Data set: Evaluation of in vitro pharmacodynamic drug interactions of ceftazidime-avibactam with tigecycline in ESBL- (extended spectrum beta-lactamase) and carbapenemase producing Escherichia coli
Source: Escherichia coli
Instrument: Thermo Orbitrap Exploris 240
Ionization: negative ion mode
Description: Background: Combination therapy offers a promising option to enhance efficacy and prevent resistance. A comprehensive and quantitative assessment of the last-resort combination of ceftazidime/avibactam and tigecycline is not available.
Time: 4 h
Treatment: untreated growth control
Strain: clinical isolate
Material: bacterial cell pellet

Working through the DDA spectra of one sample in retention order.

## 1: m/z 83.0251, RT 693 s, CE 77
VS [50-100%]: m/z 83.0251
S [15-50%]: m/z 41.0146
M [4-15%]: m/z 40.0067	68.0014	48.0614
C3H3N2O-; most likely C3H4N2O as [M-H]-. No structure assigned. Confidence 0.99.
Chance of each structure for C3H4N2O [M-H]-: N-cyanoacetamide, CC(=O)NC#N, p=0.43 | something else, p=0.57

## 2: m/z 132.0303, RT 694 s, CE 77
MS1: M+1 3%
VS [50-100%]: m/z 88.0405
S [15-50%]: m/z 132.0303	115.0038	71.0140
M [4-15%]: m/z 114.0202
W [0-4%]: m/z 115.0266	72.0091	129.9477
C4H7NO4, seen as [M-H]-; assigned to Aspartic acid, NC(CC(=O)O)C(=O)O. Confidence 0.97.
Chance of each structure for C4H7NO4 [M-H]-: Aspartic acid, NC(CC(=O)O)C(=O)O, p=0.97 | something else, p=0.03

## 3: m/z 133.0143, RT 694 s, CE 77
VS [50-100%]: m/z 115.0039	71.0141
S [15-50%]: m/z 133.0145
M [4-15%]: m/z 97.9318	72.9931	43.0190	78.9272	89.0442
Ion formula C4H5O5-; adduct and structure open. Confidence 1.00.

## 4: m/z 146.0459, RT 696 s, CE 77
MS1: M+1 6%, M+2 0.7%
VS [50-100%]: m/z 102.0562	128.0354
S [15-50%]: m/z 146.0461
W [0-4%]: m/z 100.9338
Ion formula C5H8NO4-; adduct and structure open. Confidence 1.00.

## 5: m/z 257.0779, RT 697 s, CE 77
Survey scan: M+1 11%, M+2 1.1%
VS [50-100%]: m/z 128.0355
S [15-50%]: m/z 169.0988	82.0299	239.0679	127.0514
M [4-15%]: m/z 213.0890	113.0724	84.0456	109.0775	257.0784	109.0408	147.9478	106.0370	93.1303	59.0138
Ion formula C10H13N2O6-; adduct and structure open. Confidence 1.00.

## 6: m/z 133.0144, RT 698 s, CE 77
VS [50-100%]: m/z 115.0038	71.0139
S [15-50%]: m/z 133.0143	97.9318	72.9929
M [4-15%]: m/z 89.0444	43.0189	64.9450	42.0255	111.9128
Ion formula C4H5O5-; adduct and structure open. Confidence 1.00.

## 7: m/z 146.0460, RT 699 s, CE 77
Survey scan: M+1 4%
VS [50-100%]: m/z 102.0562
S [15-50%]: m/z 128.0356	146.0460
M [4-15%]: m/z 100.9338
C5H9NO4, seen as [M-H]-; assigned to glutamic acid, NC(CCC(=O)O)C(=O)O. Confidence 0.94.
Chance of each structure for C5H9NO4 [M-H]-: glutamic acid, NC(CCC(=O)O)C(=O)O, p=0.94 | something else, p=0.06

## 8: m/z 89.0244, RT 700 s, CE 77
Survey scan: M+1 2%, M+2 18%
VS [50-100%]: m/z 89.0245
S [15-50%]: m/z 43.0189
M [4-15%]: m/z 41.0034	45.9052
Ion formula C3H5O3-; adduct and structure open. Confidence 1.00.

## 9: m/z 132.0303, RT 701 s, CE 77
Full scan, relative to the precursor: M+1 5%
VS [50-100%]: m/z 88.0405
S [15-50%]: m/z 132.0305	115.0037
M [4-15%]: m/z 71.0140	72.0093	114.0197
C4H7NO4, seen as [M-H]-; assigned to Aspartic acid, NC(CC(=O)O)C(=O)O. Likely class: Carboxylic acids and derivatives. Confidence 0.97.
Chance of each structure for C4H7NO4 [M-H]-: Aspartic acid, NC(CC(=O)O)C(=O)O, p=0.97 | something else, p=0.03

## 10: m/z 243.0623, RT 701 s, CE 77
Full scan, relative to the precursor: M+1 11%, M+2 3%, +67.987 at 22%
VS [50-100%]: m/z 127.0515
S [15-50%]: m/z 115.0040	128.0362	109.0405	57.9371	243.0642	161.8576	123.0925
Ion formula C9H11N2O6-; adduct and structure open. Confidence 1.00.

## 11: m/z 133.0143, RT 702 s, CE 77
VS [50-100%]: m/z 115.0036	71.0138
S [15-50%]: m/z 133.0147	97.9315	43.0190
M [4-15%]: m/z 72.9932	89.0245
[M-H]- of Malic acid (C4H6O5); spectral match. O=C(O)CC(O)C(=O)O No standard was run, so an isomer is possible.

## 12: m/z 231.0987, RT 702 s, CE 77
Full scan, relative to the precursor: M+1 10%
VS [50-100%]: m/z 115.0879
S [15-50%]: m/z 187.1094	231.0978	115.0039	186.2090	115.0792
Ion formula C9H15N2O5-; adduct and structure open. Confidence 0.98.

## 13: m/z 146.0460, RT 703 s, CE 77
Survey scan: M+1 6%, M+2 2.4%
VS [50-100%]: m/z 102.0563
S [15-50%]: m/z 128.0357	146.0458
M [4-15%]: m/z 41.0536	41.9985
C5H9NO4, seen as [M-H]-; assigned to glutamic acid, NC(CCC(=O)O)C(=O)O. Confidence 0.96.
Chance of each structure for C5H9NO4 [M-H]-: glutamic acid, NC(CCC(=O)O)C(=O)O, p=0.96 | something else, p=0.04

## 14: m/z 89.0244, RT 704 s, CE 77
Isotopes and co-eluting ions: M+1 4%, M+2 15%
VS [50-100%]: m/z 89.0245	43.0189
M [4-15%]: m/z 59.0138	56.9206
Ion formula C3H5O3-; adduct and structure open. Confidence 1.00.

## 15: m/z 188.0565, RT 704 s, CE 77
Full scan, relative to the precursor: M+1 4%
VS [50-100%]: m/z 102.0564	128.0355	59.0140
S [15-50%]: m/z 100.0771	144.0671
Putatively N-acetyl-dl-glutamic acid (C7H11NO5, [M-H]-): C(=O)(O)C(CCC(=O)O)N=C(C)O

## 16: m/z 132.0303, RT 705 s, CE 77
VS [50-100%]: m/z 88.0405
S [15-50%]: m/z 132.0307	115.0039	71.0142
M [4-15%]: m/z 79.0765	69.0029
C4H7NO4, seen as [M-H]-; assigned to Aspartic acid, NC(CC(=O)O)C(=O)O. Confidence 0.97.
Chance of each structure for C4H7NO4 [M-H]-: Aspartic acid, NC(CC(=O)O)C(=O)O, p=0.97 | something else, p=0.03

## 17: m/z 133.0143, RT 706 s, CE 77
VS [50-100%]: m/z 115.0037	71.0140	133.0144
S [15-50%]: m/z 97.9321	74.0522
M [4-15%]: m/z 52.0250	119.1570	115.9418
Ion formula C4H5O5-; adduct and structure open. Confidence 1.00.

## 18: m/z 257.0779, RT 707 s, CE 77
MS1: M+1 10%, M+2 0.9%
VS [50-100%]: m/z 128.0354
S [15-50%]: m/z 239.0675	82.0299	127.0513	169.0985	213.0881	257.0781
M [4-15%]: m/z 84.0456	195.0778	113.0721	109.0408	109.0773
Ion formula C10H13N2O6-; adduct and structure open. Confidence 1.00.

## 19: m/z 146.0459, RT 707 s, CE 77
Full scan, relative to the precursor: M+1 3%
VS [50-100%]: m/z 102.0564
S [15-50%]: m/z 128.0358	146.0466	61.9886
Ion formula C5H8NO4-; adduct and structure open. Confidence 1.00.

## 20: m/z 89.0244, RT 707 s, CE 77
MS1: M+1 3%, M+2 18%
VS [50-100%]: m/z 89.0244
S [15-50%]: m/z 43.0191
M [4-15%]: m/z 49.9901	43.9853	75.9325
Ion formula C3H5O3-; adduct and structure open. Confidence 1.00.

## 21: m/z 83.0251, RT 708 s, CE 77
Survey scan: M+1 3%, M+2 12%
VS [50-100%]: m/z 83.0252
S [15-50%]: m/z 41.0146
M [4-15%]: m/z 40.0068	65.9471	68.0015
C3H3N2O-; most likely C3H4N2O as [M-H]-. No structure assigned. Confidence 0.98.
Chance of each structure for C3H4N2O [M-H]-: N-cyanoacetamide, CC(=O)NC#N, p=0.43 | something else, p=0.57

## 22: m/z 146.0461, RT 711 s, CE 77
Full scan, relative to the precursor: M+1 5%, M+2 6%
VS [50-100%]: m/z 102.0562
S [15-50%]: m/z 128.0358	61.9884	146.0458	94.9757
Ion formula C5H8NO4-; adduct and structure open. Confidence 1.00.
